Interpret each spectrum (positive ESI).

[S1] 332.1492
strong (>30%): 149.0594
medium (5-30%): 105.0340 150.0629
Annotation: C18H18O5, seen as [M+NH4]+; assigned to Diethylene glycol dibenzoate, O=C(OCCOCCOC(=O)c1ccccc1)c1ccccc1. Class: Benzene and substituted derivatives. Estimated probability 0.97. Elutes at 3 s.
Candidates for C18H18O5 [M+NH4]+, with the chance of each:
  Diethylene glycol dibenzoate, O=C(OCCOCCOC(=O)c1ccccc1)c1ccccc1: 0.97
  not listed: 0.03
Peak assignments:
  105.0340 C7H5O+ benzoyl
  149.0594 C9H9O2+ (piece *CCOC(=O)c1ccccc1)

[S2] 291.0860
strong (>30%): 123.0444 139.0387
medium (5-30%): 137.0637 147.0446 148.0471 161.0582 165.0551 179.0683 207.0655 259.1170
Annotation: Level 2: epicatechin | C15H14O6 | [M+H]+ | O1c2cc(O)cc(O)c2CC(O)C1c1ccc(O)c(O)c1 Could also be 3`,4,4`,5,7-Pentahydroxyflavan (Oc1cc(O)c2c(c1)OC(c1ccc(O)c(O)c1)CC2O). Elutes at 86 s.
Peak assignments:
  123.0444 C7H7O2+
  139.0387 C7H7O3+
  147.0446 C9H7O2+
  161.0582 C10H9O2+
  165.0551 C9H9O3+
  179.0683 C10H11O3+
  207.0655 C11H11O4+ (loss of C4H4O2)

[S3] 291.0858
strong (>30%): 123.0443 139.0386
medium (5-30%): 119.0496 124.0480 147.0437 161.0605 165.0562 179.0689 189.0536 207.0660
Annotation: epicatechin, C15H14O6, [M+H]+, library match (level 2). SMILES c1c(O)cc(O)c2c1OC(c1ccc(O)c(O)c1)C(O)C2 Alternative with the same formula: 3`,4,4`,5,7-Pentahydroxyflavan (Oc1cc(O)c2c(c1)OC(c1ccc(O)c(O)c1)CC2O). Elutes at 91 s.
Peak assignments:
  119.0496 C8H7O+
  123.0443 C7H7O2+
  139.0386 C7H7O3+
  147.0437 C9H7O2+
  161.0605 C10H9O2+
  179.0689 C10H11O3+
  189.0536 C11H9O3+
  207.0660 C11H11O4+ (loss of C4H4O2)

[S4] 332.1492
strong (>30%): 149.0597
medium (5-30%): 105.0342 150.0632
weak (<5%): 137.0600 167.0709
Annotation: C18H18O5, seen as [M+NH4]+; assigned to Diethylene glycol dibenzoate, O=C(OCCOCCOC(=O)c1ccccc1)c1ccccc1. Estimated probability 0.97. Elutes at 140 s.
Candidates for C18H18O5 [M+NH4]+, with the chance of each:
  Diethylene glycol dibenzoate, O=C(OCCOCCOC(=O)c1ccccc1)c1ccccc1: 0.97
  not listed: 0.03
Peak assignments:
  105.0342 C7H5O+ benzoyl
  137.0600 C8H9O2+ (piece *COC(=O)c1ccccc1)
  149.0597 C9H9O2+ (piece *CCOC(=O)c1ccccc1)
  167.0709 C9H11O3+ (piece *OCCOC(=O)c1ccccc1)

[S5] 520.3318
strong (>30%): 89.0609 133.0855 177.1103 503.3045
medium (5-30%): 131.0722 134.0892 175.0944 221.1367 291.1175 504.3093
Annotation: C22H46O12, seen as [M+NH4]+; assigned to undecaethylene glycol, OCCOCCOCCOCCOCCOCCOCCOCCOCCOCCOCCO. Class: Organooxygen compounds. Estimated probability 0.94. Elutes at 192 s.
Candidates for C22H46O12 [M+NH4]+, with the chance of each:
  undecaethylene glycol, OCCOCCOCCOCCOCCOCCOCCOCCOCCOCCOCCO: 0.94
  not listed: 0.06
Peak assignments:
  89.0609 C4H9O2+ (piece *CCOCCO)
  133.0855 C6H13O3+ (piece *CCOCCOCCO)
  175.0944 C8H15O4+
  177.1103 C8H17O4+ (piece *CCOCCOCCOCCO)
  221.1367 C10H21O5+ (piece *CCOCCOCCOCCOCCO)
  503.3045 C22H47O12+ (loss of NH3)

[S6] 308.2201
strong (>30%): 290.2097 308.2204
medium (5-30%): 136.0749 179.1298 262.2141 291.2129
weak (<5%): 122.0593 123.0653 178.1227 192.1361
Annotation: Likely formula C18H29NO3 ([M+H]+, ion C18H30NO3+). Class: Pyridines and derivatives. Estimated probability 1.00. Elutes at 255 s.
Candidates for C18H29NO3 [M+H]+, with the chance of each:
  1-hydroxy-12-(5-hydroxy-6-methylpyridin-2-yl)dodecan-6-one, Cc1nc(CCCCCCC(=O)CCCCCO)ccc1O: 0.07
  CCCCCc1nc(CCCCCCCC(=O)O)ccc1O (in silico): 0.06
  not listed: 0.87
Peak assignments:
  122.0593 C7H8NO+
  136.0749 C8H10NO+
  192.1361 C12H18NO+
  262.2141 C17H28NO+ (loss of CH2O2)
  290.2097 C18H28NO2+ (loss of H2O)
  308.2204 precursor

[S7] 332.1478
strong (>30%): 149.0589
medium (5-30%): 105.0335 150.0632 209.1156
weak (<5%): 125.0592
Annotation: C18H18O5, seen as [M+NH4]+; assigned to Diethylene glycol dibenzoate, O=C(OCCOCCOC(=O)c1ccccc1)c1ccccc1. Class: Benzene and substituted derivatives. Estimated probability 0.96. Elutes at 260 s.
Candidates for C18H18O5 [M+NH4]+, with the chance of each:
  Diethylene glycol dibenzoate, O=C(OCCOCCOC(=O)c1ccccc1)c1ccccc1: 0.96
  not listed: 0.04
Peak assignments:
  105.0335 C7H5O+ benzoyl
  149.0589 C9H9O2+ (piece *CCOC(=O)c1ccccc1)
  209.1156 C12H17O3+

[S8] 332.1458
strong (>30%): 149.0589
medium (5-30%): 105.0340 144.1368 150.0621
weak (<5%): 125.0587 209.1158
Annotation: C18H18O5, seen as [M+NH4]+; assigned to Diethylene glycol dibenzoate, O=C(OCCOCCOC(=O)c1ccccc1)c1ccccc1. Class: Benzene and substituted derivatives. Estimated probability 0.97. Elutes at 265 s.
Candidates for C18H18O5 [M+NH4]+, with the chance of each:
  Diethylene glycol dibenzoate, O=C(OCCOCCOC(=O)c1ccccc1)c1ccccc1: 0.97
  not listed: 0.03
Peak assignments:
  105.0340 C7H5O+ benzoyl
  149.0589 C9H9O2+ (piece *CCOC(=O)c1ccccc1)

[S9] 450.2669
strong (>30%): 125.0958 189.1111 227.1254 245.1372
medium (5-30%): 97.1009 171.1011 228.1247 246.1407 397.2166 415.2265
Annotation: Ion formula probably C21H40NO9+. Elutes at 293 s.
Peak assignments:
  97.1009 C7H13+
  125.0958 C8H13O+
  171.1011 C9H15O3+
  189.1111 C9H17O4+
  227.1254 C12H19O4+
  228.1247 C11H18NO4+
  245.1372 C12H21O5+
  397.2166 C21H33O7+ (loss of 2 H2O + NH3)

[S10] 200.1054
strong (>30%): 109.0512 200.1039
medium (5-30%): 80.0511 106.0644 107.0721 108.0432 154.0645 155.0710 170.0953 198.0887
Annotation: Tentative: p-(p-Toluidino)phenol (C13H13NO, [M+H]+), Cc1ccc(Nc2ccc(O)cc2)cc1, or a close isomer. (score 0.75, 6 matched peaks). Elutes at 308 s.
Peak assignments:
  80.0511 C5H6N+
  106.0644 C7H8N+ (loss of C6H6O)
  108.0432 C6H6NO+ (loss of C7H8)

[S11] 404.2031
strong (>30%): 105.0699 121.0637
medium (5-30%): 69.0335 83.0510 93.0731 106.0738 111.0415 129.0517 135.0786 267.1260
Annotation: Likely formula C22H26O6 ([M+NH4]+, ion C22H30NO6+). Estimated probability 0.97. Elutes at 320 s.
Candidates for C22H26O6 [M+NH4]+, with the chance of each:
  Cc1ccc(C2OC3COC(c4ccc(C)cc4)OC3C(C(O)CO)O2)cc1: 0.47
  Cc1ccc(C2OCC(C(O)C(O)C3COC(c4ccc(C)cc4)O3)O2)cc1: 0.09
  Cc1ccccc1C1OC2COC(c3ccccc3C)OC2C(C(O)CO)O1: 0.04
  Cc1ccc(C2OCC(C3OC(c4ccc(C)cc4)OC3C(O)CO)O2)cc1: 0.03
  not listed: 0.37
Peak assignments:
  69.0335 C4H5O+
  105.0699 C8H9+
  121.0637 C8H9O+
  135.0786 C9H11O+

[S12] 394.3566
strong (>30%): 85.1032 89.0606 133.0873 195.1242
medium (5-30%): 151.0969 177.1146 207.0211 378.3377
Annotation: Likely formula C21H44O5 ([M+NH4]+, ion C21H48NO5+). Estimated probability 0.96. Elutes at 451 s.
Candidates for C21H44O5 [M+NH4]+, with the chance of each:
  2-[2-[2-(2-tridecoxyethoxy)ethoxy]ethoxy]ethanol, CCCCCCCCCCCCCOCCOCCOCCOCCO: 0.13
  2-[2-[2-(2-tridecan-7-yloxyethoxy)ethoxy]ethoxy]ethanol, CCCCCCC(CCCCCC)OCCOCCOCCOCCO: 0.06
  CCCCCCCCCCCC(C)OCCOCCOCCOCCO (in silico): 0.04
  not listed: 0.77
Peak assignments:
  151.0969 C6H15O4+
  195.1242 C8H19O5+

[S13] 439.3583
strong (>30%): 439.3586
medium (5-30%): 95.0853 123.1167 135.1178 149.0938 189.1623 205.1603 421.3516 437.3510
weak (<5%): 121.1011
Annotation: The ion is C30H47O2+. Estimated probability 0.97. Elutes at 546 s.
Peak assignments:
  95.0853 C7H11+
  121.1011 C9H13+
  123.1167 C9H15+
  135.1178 C10H15+
  189.1623 C14H21+
  205.1603 C14H21O+
  439.3586 precursor

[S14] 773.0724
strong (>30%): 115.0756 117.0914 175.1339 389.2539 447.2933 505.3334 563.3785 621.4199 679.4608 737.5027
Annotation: Unassigned. Elutes at 576 s.

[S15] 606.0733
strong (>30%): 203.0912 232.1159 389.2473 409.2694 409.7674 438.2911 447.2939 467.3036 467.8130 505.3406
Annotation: Unknown. Elutes at 630 s.

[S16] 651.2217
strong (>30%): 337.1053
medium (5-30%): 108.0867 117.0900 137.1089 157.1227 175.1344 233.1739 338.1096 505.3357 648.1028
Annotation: The ion is C36H36NaO10+. Estimated probability 0.96. Elutes at 674 s.
Peak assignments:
  117.0900 C6H13O2+
  157.1227 C9H17O2+
  175.1344 C9H19O3+
  233.1739 C12H25O4+

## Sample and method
Source: Homo sapiens
Acquired on: maXis
Preparation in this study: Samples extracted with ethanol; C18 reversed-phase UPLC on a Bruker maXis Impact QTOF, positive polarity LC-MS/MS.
Clinical group: healthy late preterm infant
Method: C18 RP-UPLC maXis Impact positive mode
Material: skin swab
Tags: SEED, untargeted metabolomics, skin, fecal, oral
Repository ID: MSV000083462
